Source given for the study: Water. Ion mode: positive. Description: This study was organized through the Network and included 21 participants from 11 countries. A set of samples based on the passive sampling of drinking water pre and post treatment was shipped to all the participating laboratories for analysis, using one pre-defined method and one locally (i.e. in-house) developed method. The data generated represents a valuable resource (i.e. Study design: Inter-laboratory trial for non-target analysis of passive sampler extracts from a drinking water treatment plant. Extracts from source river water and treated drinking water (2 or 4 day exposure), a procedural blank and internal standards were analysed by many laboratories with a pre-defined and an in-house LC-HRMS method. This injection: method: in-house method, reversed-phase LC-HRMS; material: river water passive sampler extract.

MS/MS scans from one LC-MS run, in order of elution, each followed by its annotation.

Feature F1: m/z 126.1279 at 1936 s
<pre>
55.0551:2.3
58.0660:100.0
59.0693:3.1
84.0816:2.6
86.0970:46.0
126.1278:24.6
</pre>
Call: Ion formula C8H16N+; adduct and structure open. May be an in-source fragment. (p = 0.96).
Fragment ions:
126.1278 C8H16N+ (precursor)
86.0970 C5H12N+ (C3H4 lost)
58.0660 C3H8N+ (C5H8 lost)

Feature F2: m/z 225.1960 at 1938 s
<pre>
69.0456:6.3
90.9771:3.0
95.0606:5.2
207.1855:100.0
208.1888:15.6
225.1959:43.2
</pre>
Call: Ion C13H25N2O+, likely [M+H]+ of C13H24N2O; structure open. (p = 0.95).
Ranked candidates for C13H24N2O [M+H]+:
1-(1H-imidazol-2-yl)decan-1-ol, CCCCCCCCCC(O)c1ncc[nH]1: 0.36
1-(1H-imidazol-2-yl)decan-2-ol, CCCCCCCCC(O)Cc1ncc[nH]1: 0.12
CCCCCCCCCC(O)c1cnc[nH]1 (in silico): 0.04
not listed: 0.48
Fragment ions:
225.1959 C13H25N2O+ (precursor)
207.1855 C13H23N2+ (H2O lost)
95.0606 C5H7N2+
69.0456 C3H5N2+

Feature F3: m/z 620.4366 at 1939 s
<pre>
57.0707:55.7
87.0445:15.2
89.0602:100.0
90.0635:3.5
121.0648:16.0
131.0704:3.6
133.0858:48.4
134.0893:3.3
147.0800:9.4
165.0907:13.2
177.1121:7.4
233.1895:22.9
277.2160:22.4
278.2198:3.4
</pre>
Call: Ion C32H62NO10+, likely [M+NH4]+ of C32H58O10; structure open. (p = 0.98).
Ranked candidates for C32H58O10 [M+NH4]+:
Igepal CA, CC(C)(C)CC(C)(C)c1ccc(OCCOCCOCCOCCOCCOCCOCCOCCOCCO)cc1: 0.48
CCCCCCCCc1ccc(OCCOCCOCCOCCOCCOCCOCCOCCOCCO)cc1: 0.10
not listed: 0.42
Fragment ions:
277.2160 C18H29O2+
233.1895 C16H25O+
177.1121 C8H17O4+
165.0907 C10H13O2+
147.0800 C10H11O+
133.0858 C6H13O3+
121.0648 C8H9O+
89.0602 C4H9O2+
87.0445 C4H7O2+
57.0707 C4H9+

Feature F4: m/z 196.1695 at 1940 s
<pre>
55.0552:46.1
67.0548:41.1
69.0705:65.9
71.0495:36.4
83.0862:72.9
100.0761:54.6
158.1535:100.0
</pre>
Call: Ion formula C12H22NO+; adduct and structure open. (p = 0.99).
Fragment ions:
158.1535 C9H20NO+ (C3H2 lost)
100.0761 C5H10NO+ (C7H12 lost)
83.0862 C6H11+
71.0495 C4H7O+
69.0705 C5H9+
67.0548 C5H7+
55.0552 C4H7+

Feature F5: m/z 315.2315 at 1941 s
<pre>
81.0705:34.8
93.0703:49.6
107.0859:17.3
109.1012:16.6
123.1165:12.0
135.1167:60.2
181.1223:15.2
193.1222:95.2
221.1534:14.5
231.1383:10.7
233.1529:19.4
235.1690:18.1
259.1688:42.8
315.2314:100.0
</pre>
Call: Ion C21H31O2+, likely [M+H]+ of C21H30O2; structure open. (p = 0.95).
Ranked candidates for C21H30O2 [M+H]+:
delta9-Tetrahydrocannabinol, CCCCCc1cc(O)c2c(c1)OC(C)(C)C1CCC(C)=CC21: 0.21
Cannabidiol, C=C(C)C1CCC(C)=CC1c1c(O)cc(CCCCC)cc1O: 0.19
Isotetrahydrocannabinol, C=C(C)C1CCC2(C)CC1c1c(O)cc(CCCCC)cc1O2: 0.04
C=C(C)C1CCC=C(C)C1c1c(O)cc(CCCCC)cc1O: 0.04
CC=CC1CCC(C)=CC1c1c(O)cc(CCCCC)cc1O: 0.04
not listed: 0.48
Fragment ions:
315.2314 C21H31O2+ (precursor)
259.1688 C17H23O2+ (C4H8 lost)
235.1690 C15H23O2+ (C6H8 lost)
233.1529 C15H21O2+ (C6H10 lost)
231.1383 C15H19O2+ (C6H12 lost)
221.1534 C14H21O2+ (C7H10 lost)
193.1222 C12H17O2+
181.1223 C11H17O2+
135.1167 C10H15+
123.1165 C9H15+
109.1012 C8H13+
107.0859 C8H11+
93.0703 C7H9+
81.0705 C6H9+

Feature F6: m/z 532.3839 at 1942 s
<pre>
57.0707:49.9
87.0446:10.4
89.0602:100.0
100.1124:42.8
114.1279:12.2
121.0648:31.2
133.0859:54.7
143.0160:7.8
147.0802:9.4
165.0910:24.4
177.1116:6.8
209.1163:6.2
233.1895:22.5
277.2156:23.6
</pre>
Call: Ion formula C28H54NO8+; adduct and structure open. (p = 1.00).
Fragment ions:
277.2156 C18H29O2+
233.1895 C16H25O+
209.1163 C12H17O3+
165.0910 C10H13O2+
147.0802 C10H11O+
121.0648 C8H9O+
87.0446 C4H7O2+
57.0707 C4H9+

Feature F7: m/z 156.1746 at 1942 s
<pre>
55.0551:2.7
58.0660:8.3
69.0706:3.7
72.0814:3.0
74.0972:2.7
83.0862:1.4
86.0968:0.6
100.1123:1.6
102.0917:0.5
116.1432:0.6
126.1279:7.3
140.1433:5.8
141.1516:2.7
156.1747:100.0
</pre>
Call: Ion formula C10H22N+; adduct and structure open. (p = 1.00).
Ranked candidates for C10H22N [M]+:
1,1,4,4-tetramethylazepan-1-ium, CC1(C)CCC[N+](C)(C)CC1: 0.10
1,1,2,2,3,3-hexamethylpyrrolidin-1-ium, CC1(C)CC[N+](C)(C)C1(C)C: 0.04
not listed: 0.86
Fragment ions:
156.1747 C10H22N+ (precursor)
140.1433 C9H18N+ (CH4 lost)
126.1279 C8H16N+ (C2H6 lost)
116.1432 C7H18N+ (C3H4 lost)
100.1123 C6H14N+ (C4H8 lost)
86.0968 C5H12N+ (C5H10 lost)
83.0862 C6H11+ (C4H11N lost)
74.0972 C4H12N+ (C6H10 lost)
72.0814 C4H10N+ (C6H12 lost)
69.0706 C5H9+ (C5H13N lost)
58.0660 C3H8N+ (C7H14 lost)
55.0551 C4H7+

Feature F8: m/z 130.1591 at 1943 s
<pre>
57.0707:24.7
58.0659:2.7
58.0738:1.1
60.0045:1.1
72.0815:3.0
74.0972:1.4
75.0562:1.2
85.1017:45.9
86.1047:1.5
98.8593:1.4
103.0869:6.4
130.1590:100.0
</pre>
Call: Ion formula C8H20N+; adduct and structure open. (p = 0.97).
Fragment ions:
130.1590 C8H20N+ (precursor)
85.1017 C6H13+ (C2H7N lost)
72.0815 C4H10N+ (C4H10 lost)
58.0659 C3H8N+ (C5H12 lost)
57.0707 C4H9+ (C4H11N lost)
